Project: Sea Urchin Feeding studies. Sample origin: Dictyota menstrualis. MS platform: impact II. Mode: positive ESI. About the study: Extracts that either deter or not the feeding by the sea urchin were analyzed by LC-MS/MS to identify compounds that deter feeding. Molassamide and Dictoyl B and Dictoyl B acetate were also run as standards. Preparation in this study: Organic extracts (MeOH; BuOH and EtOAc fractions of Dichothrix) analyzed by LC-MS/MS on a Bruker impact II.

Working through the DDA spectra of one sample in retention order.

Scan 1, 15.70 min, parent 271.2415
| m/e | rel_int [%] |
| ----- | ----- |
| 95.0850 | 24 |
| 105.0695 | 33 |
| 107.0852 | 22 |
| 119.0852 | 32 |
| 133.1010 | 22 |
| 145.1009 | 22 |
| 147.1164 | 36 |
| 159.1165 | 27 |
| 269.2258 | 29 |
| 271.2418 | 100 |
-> The ion is C20H31+. (p = 1.00).
Peak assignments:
- 95.0850: C7H11+
- 105.0695: C8H9+
- 107.0852: C8H11+
- 119.0852: C9H11+
- 271.2418: C20H31+ (precursor)

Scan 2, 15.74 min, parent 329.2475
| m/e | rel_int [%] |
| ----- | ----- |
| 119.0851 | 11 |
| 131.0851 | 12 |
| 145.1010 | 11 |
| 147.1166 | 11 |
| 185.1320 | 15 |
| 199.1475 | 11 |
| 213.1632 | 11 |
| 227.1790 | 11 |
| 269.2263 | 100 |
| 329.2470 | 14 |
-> The ion is C22H33O2+. (p = 1.00).
Peak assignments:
- 119.0851: C9H11+
- 199.1475: C15H19+
- 213.1632: C16H21+
- 227.1790: C17H23+
- 269.2263: C20H29+
- 329.2470: C22H33O2+ (precursor)

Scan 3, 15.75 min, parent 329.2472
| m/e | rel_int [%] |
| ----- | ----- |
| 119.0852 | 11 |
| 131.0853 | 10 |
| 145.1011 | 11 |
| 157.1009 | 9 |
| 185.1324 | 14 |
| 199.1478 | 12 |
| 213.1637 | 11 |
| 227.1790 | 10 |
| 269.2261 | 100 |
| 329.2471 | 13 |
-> The ion is C22H33O2+. (p = 1.00).
Peak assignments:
- 119.0852: C9H11+
- 199.1478: C15H19+
- 213.1637: C16H21+
- 227.1790: C17H23+
- 269.2261: C20H29+
- 329.2471: C22H33O2+ (precursor)

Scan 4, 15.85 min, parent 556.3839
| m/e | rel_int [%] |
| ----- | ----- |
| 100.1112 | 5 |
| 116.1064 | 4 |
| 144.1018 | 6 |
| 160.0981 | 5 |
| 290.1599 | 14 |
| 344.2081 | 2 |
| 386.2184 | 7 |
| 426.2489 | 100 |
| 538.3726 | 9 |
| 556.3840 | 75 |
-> Formula only (level 4): C30H53NO8, [M+H]+.
Peak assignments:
- 100.1112: C6H14N+
- 116.1064: C6H14NO+
- 144.1018: C7H14NO2+
- 290.1599: C13H24NO6+
- 386.2184: C19H32NO7+
- 426.2489: C22H36NO7+
- 538.3726: C30H52NO7+
- 556.3840: C30H54NO8+ (precursor)

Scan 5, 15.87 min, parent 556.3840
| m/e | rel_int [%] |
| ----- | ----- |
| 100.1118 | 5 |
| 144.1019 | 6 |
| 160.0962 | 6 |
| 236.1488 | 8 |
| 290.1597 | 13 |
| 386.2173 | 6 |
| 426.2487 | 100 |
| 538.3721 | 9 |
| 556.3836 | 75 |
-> Level 4: C30H53NO8 | [M+H]+.
Peak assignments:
- 100.1118: C6H14N+
- 144.1019: C7H14NO2+
- 160.0962: C7H14NO3+
- 236.1488: C10H22NO5+
- 290.1597: C13H24NO6+
- 386.2173: C19H32NO7+
- 426.2487: C22H36NO7+
- 538.3721: C30H52NO7+
- 556.3836: C30H54NO8+ (precursor)

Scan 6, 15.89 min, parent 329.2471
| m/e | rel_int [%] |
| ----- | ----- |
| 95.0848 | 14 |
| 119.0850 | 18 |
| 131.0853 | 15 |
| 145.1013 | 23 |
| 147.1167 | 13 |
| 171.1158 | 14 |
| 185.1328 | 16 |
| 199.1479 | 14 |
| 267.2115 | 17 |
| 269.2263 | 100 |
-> The ion is C22H33O2+. (p = 1.00).
Peak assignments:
- 95.0848: C7H11+
- 119.0850: C9H11+
- 199.1479: C15H19+
- 269.2263: C20H29+

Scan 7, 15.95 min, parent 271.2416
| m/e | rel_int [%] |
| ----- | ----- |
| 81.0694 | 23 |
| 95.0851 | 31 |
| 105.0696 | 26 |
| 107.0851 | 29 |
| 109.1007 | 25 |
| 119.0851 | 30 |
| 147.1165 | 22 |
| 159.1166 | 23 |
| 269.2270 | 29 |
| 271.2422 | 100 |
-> The ion is C20H31+. (p = 1.00).
Peak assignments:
- 81.0694: C6H9+
- 95.0851: C7H11+
- 105.0696: C8H9+
- 107.0851: C8H11+
- 109.1007: C8H13+
- 119.0851: C9H11+
- 271.2422: C20H31+ (precursor)

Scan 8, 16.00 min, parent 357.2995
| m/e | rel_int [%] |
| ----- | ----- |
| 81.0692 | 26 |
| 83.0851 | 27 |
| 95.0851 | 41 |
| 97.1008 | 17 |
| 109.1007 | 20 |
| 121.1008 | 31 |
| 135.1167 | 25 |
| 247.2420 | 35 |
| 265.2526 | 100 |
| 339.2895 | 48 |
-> C21H40O4, [M+H]+: MG 18:1 or an isomer (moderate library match). (monoacylglycerol).
Peak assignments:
- 81.0692: C6H9+
- 83.0851: C6H11+
- 95.0851: C7H11+
- 97.1008: C7H13+
- 109.1007: C8H13+
- 135.1167: C10H15+
- 247.2420: C18H31+
- 265.2526: C18H33O+
- 339.2895: C21H39O3+

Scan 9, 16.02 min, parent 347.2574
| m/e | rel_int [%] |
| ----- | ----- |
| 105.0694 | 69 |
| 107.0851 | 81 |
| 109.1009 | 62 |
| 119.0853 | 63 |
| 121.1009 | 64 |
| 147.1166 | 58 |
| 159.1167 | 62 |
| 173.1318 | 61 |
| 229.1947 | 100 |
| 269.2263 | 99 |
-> The ion is C22H35O3+. Class: Prenol lipids. (p = 1.00).
Peak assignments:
- 105.0694: C8H9+
- 107.0851: C8H11+
- 109.1009: C8H13+
- 119.0853: C9H11+
- 173.1318: C13H17+
- 229.1947: C17H25+
- 269.2263: C20H29+

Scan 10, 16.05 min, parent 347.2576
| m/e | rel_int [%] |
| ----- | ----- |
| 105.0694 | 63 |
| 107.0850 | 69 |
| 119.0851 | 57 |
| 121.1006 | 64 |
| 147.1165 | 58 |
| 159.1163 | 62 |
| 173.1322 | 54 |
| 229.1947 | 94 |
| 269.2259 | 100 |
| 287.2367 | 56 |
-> The ion is C22H35O3+. Class: Prenol lipids. (p = 1.00).
Peak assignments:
- 105.0694: C8H9+
- 107.0850: C8H11+
- 119.0851: C9H11+
- 173.1322: C13H17+
- 229.1947: C17H25+
- 269.2259: C20H29+
- 287.2367: C20H31O+

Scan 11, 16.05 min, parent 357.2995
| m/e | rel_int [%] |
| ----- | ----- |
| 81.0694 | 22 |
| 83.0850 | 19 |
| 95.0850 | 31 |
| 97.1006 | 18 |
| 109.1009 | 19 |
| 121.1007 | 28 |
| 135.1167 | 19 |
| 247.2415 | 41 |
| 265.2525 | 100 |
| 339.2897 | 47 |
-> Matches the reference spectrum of MG 18:1: C21H40O4, ion [M+H]+. (monoacylglycerol).
Peak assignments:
- 81.0694: C6H9+
- 83.0850: C6H11+
- 95.0850: C7H11+
- 97.1006: C7H13+
- 109.1009: C8H13+
- 135.1167: C10H15+
- 247.2415: C18H31+
- 265.2525: C18H33O+
- 339.2897: C21H39O3+

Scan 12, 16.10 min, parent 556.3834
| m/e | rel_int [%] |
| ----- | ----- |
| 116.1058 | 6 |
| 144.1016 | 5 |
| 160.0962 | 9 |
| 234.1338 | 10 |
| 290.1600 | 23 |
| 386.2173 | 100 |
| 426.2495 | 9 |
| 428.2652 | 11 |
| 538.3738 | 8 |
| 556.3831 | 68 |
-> Ion C30H54NO8+; neutral C30H53NO8, RDBE 5; structure open.
Peak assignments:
- 116.1058: C6H14NO+
- 144.1016: C7H14NO2+
- 160.0962: C7H14NO3+
- 234.1338: C10H20NO5+
- 290.1600: C13H24NO6+
- 386.2173: C19H32NO7+
- 426.2495: C22H36NO7+
- 428.2652: C22H38NO7+
- 538.3738: C30H52NO7+
- 556.3831: C30H54NO8+ (precursor)

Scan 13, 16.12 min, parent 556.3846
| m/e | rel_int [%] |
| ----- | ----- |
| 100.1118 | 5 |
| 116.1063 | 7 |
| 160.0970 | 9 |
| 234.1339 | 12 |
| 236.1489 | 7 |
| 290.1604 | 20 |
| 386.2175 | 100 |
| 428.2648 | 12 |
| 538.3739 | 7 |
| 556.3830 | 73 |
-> Best formula C30H53NO8 as [M+H]+; not identified further.
Peak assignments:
- 100.1118: C6H14N+
- 116.1063: C6H14NO+
- 160.0970: C7H14NO3+
- 234.1339: C10H20NO5+
- 236.1489: C10H22NO5+
- 290.1604: C13H24NO6+
- 386.2175: C19H32NO7+
- 428.2648: C22H38NO7+
- 538.3739: C30H52NO7+
- 556.3830: C30H54NO8+ (precursor)

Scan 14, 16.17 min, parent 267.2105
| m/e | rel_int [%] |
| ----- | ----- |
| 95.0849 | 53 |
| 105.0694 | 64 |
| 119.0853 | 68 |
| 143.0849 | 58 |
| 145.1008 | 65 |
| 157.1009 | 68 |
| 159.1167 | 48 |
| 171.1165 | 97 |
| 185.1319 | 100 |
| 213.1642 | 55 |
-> The ion is C20H27+. (p = 1.00).
Peak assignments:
- 95.0849: C7H11+
- 105.0694: C8H9+
- 119.0853: C9H11+
- 143.0849: C11H11+
- 213.1642: C16H21+

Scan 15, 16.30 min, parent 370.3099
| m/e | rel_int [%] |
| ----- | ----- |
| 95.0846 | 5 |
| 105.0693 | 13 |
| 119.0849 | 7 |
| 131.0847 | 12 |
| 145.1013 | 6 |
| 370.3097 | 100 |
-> The ion is C25H40NO+. (p = 0.99).
Peak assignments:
- 95.0846: C7H11+
- 105.0693: C8H9+
- 119.0849: C9H11+
- 370.3097: C25H40NO+ (precursor)

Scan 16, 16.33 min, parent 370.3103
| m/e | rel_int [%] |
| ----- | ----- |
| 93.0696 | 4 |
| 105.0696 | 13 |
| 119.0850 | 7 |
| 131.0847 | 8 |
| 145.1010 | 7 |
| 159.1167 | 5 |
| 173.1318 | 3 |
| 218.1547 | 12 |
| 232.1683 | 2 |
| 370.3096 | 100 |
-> The ion is C25H40NO+. (p = 0.98).
Peak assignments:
- 93.0696: C7H9+
- 105.0696: C8H9+
- 119.0850: C9H11+
- 173.1318: C13H17+
- 232.1683: C15H22NO+
- 370.3096: C25H40NO+ (precursor)

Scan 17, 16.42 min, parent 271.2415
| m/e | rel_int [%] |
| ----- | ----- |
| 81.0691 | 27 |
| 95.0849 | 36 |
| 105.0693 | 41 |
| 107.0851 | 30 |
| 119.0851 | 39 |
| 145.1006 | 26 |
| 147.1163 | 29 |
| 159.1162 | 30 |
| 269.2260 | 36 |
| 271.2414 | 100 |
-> The ion is C20H31+. (p = 1.00).
Peak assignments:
- 81.0691: C6H9+
- 95.0849: C7H11+
- 105.0693: C8H9+
- 107.0851: C8H11+
- 119.0851: C9H11+
- 271.2414: C20H31+ (precursor)

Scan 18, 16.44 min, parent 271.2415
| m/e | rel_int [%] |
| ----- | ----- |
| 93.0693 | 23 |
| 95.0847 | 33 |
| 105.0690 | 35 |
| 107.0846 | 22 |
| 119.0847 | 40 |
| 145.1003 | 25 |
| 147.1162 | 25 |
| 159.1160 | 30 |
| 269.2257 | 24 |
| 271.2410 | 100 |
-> The ion is C20H31+. (p = 1.00).
Peak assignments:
- 93.0693: C7H9+
- 95.0847: C7H11+
- 105.0690: C8H9+
- 107.0846: C8H11+
- 119.0847: C9H11+
- 271.2410: C20H31+ (precursor)

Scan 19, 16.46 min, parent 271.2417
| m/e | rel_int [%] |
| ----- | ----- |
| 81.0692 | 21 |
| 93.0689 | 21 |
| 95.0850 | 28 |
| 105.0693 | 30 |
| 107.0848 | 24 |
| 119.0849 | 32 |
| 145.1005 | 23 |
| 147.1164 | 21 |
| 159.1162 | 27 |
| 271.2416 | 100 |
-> The ion is C20H31+. (p = 1.00).
Peak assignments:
- 81.0692: C6H9+
- 93.0689: C7H9+
- 95.0850: C7H11+
- 105.0693: C8H9+
- 107.0848: C8H11+
- 119.0849: C9H11+
- 271.2416: C20H31+ (precursor)

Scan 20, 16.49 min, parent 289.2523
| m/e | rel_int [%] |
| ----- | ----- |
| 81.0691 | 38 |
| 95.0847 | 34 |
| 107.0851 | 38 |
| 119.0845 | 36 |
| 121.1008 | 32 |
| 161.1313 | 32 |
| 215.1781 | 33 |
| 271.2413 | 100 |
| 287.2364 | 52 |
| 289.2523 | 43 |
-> The ion is C20H33O+. (p = 1.00).
Peak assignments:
- 81.0691: C6H9+
- 95.0847: C7H11+
- 107.0851: C8H11+
- 119.0845: C9H11+
- 161.1313: C12H17+
- 215.1781: C16H23+
- 271.2413: C20H31+
- 289.2523: C20H33O+ (precursor)

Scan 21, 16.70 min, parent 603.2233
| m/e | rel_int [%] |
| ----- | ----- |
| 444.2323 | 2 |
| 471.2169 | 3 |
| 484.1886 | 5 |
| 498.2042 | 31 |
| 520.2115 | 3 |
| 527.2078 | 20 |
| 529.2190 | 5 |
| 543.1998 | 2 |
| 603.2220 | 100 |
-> No confident match or formula.

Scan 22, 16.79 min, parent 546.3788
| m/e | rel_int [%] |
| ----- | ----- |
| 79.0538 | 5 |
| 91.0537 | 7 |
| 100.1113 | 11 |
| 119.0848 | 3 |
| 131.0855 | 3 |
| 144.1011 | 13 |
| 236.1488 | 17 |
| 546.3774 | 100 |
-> [M+H]+ of LDGTS 22:6, C32H51NO6 (rule-based lipid annotation). Double-bond position and branching are not determined.
Peak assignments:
- 79.0538: C6H7+
- 91.0537: C7H7+
- 100.1113: C6H14N+
- 119.0848: C9H11+
- 144.1011: C7H14NO2+
- 236.1488: C10H22NO5+
- 546.3774: C32H52NO6+ (precursor)

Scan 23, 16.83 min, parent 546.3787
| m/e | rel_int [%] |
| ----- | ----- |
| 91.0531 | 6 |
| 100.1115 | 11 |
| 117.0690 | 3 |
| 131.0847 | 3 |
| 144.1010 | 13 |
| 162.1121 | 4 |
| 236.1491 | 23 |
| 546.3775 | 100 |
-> lyso-DGTS or lyso-DGTA betaine lipid; LDGTS 22:6; C32H51NO6; [M+H]+.
Peak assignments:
- 91.0531: C7H7+
- 100.1115: C6H14N+
- 117.0690: C9H9+
- 144.1010: C7H14NO2+
- 162.1121: C7H16NO3+
- 236.1491: C10H22NO5+
- 546.3775: C32H52NO6+ (precursor)

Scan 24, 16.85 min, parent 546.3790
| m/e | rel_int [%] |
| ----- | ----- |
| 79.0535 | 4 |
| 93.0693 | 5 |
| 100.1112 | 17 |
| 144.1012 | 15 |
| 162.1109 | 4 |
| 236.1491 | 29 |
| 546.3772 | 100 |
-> [M+H]+ of LDGTS 22:6, C32H51NO6 (rule-based lipid annotation).
Peak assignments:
- 79.0535: C6H7+
- 93.0693: C7H9+
- 100.1112: C6H14N+
- 144.1012: C7H14NO2+
- 236.1491: C10H22NO5+
- 546.3772: C32H52NO6+ (precursor)

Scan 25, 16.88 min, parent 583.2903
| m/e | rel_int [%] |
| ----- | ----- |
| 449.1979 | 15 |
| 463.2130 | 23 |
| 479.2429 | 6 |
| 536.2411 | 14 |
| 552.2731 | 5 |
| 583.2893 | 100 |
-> No confident match or formula.

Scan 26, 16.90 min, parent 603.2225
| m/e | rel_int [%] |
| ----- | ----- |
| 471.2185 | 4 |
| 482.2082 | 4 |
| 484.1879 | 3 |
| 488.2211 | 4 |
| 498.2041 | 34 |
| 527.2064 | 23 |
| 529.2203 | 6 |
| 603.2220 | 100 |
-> Not annotated.

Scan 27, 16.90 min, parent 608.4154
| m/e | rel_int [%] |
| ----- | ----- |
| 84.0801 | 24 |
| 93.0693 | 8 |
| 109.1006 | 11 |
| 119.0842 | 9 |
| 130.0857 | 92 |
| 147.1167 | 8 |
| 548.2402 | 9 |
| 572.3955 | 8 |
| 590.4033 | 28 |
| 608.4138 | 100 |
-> Best ion formula, uncertain: C34H58NO8+. (p = 0.76).
Peak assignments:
- 84.0801: C5H10N+
- 93.0693: C7H9+
- 109.1006: C8H13+
- 130.0857: C6H12NO2+
- 572.3955: C34H54NO6+
- 590.4033: C34H56NO7+
- 608.4138: C34H58NO8+ (precursor)

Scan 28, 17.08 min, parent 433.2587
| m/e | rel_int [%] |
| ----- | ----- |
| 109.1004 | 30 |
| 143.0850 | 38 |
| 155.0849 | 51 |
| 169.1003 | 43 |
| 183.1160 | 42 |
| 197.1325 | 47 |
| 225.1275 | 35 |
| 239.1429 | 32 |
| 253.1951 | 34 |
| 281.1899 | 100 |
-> The ion is C25H37O6+. (p = 1.00).
Peak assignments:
- 109.1004: C8H13+
- 143.0850: C11H11+
- 155.0849: C12H11+
- 197.1325: C15H17+
- 225.1275: C16H17O+
- 239.1429: C17H19O+
- 253.1951: C19H25+
- 281.1899: C20H25O+

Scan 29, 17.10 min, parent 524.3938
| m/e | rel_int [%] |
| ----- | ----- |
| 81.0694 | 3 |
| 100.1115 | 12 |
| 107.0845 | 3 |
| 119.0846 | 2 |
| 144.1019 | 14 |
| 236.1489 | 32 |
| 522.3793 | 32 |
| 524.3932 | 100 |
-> Level 3: LDGTS 20:3 | C30H53NO6 | [M+H]+.
Peak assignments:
- 81.0694: C6H9+
- 100.1115: C6H14N+
- 107.0845: C8H11+
- 119.0846: C9H11+
- 144.1019: C7H14NO2+
- 236.1489: C10H22NO5+
- 524.3932: C30H54NO6+ (precursor)

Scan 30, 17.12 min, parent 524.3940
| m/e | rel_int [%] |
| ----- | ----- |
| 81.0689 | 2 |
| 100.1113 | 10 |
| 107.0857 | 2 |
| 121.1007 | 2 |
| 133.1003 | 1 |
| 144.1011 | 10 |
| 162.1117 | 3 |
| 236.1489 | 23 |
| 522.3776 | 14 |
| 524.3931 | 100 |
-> Level 3: LDGTS 20:3 | C30H53NO6 | [M+H]+.
Peak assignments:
- 81.0689: C6H9+
- 100.1113: C6H14N+
- 107.0857: C8H11+
- 144.1011: C7H14NO2+
- 162.1117: C7H16NO3+
- 236.1489: C10H22NO5+
- 524.3931: C30H54NO6+ (precursor)

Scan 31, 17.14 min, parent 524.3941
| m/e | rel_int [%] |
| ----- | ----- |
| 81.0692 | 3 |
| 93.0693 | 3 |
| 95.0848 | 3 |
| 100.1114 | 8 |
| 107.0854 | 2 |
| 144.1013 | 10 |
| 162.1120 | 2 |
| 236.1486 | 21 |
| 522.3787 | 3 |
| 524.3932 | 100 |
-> [M+H]+ of LDGTS 20:3, C30H53NO6 (rule-based lipid annotation).
Peak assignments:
- 81.0692: C6H9+
- 93.0693: C7H9+
- 95.0848: C7H11+
- 100.1114: C6H14N+
- 107.0854: C8H11+
- 144.1013: C7H14NO2+
- 162.1120: C7H16NO3+
- 236.1486: C10H22NO5+
- 524.3932: C30H54NO6+ (precursor)

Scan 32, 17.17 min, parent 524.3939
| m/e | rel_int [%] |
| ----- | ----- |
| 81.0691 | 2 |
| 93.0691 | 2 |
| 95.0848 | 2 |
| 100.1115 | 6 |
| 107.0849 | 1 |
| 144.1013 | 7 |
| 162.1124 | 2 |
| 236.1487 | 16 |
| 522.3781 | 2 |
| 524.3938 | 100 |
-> Fragments are those of a lyso-DGTS or lyso-DGTA betaine lipid. Mass fits LDGTS 20:3, C30H53NO6, as [M+H]+.
Peak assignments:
- 81.0691: C6H9+
- 93.0691: C7H9+
- 95.0848: C7H11+
- 100.1115: C6H14N+
- 107.0849: C8H11+
- 144.1013: C7H14NO2+
- 162.1124: C7H16NO3+
- 236.1487: C10H22NO5+
- 524.3938: C30H54NO6+ (precursor)

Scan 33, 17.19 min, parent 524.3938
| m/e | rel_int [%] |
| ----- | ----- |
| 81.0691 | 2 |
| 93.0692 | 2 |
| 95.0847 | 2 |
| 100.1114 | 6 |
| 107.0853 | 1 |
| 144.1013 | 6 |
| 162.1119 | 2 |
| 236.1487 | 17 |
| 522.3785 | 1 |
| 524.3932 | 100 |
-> Fragments are those of a lyso-DGTS or lyso-DGTA betaine lipid. Mass fits LDGTS 20:3, C30H53NO6, as [M+H]+.
Peak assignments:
- 81.0691: C6H9+
- 93.0692: C7H9+
- 95.0847: C7H11+
- 100.1114: C6H14N+
- 107.0853: C8H11+
- 144.1013: C7H14NO2+
- 162.1119: C7H16NO3+
- 236.1487: C10H22NO5+
- 524.3932: C30H54NO6+ (precursor)

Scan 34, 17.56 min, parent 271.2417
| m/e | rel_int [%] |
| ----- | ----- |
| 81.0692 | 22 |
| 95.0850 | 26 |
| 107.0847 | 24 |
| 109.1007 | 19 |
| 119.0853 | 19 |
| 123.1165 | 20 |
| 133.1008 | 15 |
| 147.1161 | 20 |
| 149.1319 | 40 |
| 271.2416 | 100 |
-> The ion is C20H31+. (p = 1.00).
Peak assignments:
- 81.0692: C6H9+
- 95.0850: C7H11+
- 107.0847: C8H11+
- 109.1007: C8H13+
- 119.0853: C9H11+
- 123.1165: C9H15+
- 149.1319: C11H17+
- 271.2416: C20H31+ (precursor)

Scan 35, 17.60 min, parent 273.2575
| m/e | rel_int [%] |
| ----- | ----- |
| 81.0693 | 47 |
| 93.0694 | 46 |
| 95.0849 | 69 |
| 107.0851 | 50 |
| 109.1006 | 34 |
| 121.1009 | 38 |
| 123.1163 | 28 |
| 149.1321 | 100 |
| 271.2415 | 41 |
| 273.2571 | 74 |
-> The ion is C20H33+. (p = 1.00).
Peak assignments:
- 81.0693: C6H9+
- 93.0694: C7H9+
- 95.0849: C7H11+
- 107.0851: C8H11+
- 109.1006: C8H13+
- 123.1163: C9H15+
- 149.1321: C11H17+
- 273.2571: C20H33+ (precursor)

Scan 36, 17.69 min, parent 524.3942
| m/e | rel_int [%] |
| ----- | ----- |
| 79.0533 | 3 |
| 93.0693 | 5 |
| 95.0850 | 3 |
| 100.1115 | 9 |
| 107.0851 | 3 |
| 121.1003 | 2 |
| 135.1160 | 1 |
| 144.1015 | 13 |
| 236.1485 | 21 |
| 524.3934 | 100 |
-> Level 3: LDGTS 20:3 | C30H53NO6 | [M+H]+.
Peak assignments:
- 79.0533: C6H7+
- 93.0693: C7H9+
- 95.0850: C7H11+
- 100.1115: C6H14N+
- 107.0851: C8H11+
- 135.1160: C10H15+
- 144.1015: C7H14NO2+
- 236.1485: C10H22NO5+
- 524.3934: C30H54NO6+ (precursor)

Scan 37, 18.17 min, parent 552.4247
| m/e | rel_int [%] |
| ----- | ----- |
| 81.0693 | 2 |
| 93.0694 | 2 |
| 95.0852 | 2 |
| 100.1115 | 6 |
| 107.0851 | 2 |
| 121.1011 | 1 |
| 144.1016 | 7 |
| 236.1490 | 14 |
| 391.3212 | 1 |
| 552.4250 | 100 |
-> Level 3: LDGTS 22:3 | C32H57NO6 | [M+H]+.
Peak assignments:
- 81.0693: C6H9+
- 93.0694: C7H9+
- 95.0852: C7H11+
- 100.1115: C6H14N+
- 107.0851: C8H11+
- 144.1016: C7H14NO2+
- 236.1490: C10H22NO5+
- 391.3212: C25H43O3+
- 552.4250: C32H58NO6+ (precursor)

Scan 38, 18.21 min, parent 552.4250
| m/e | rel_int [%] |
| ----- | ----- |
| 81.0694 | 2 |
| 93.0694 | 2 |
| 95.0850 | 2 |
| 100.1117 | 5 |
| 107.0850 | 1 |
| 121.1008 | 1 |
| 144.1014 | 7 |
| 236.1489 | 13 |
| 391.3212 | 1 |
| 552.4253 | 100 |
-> Level 3: LDGTS 22:3 | C32H57NO6 | [M+H]+.
Peak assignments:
- 81.0694: C6H9+
- 93.0694: C7H9+
- 95.0850: C7H11+
- 100.1117: C6H14N+
- 107.0850: C8H11+
- 144.1014: C7H14NO2+
- 236.1489: C10H22NO5+
- 391.3212: C25H43O3+
- 552.4253: C32H58NO6+ (precursor)
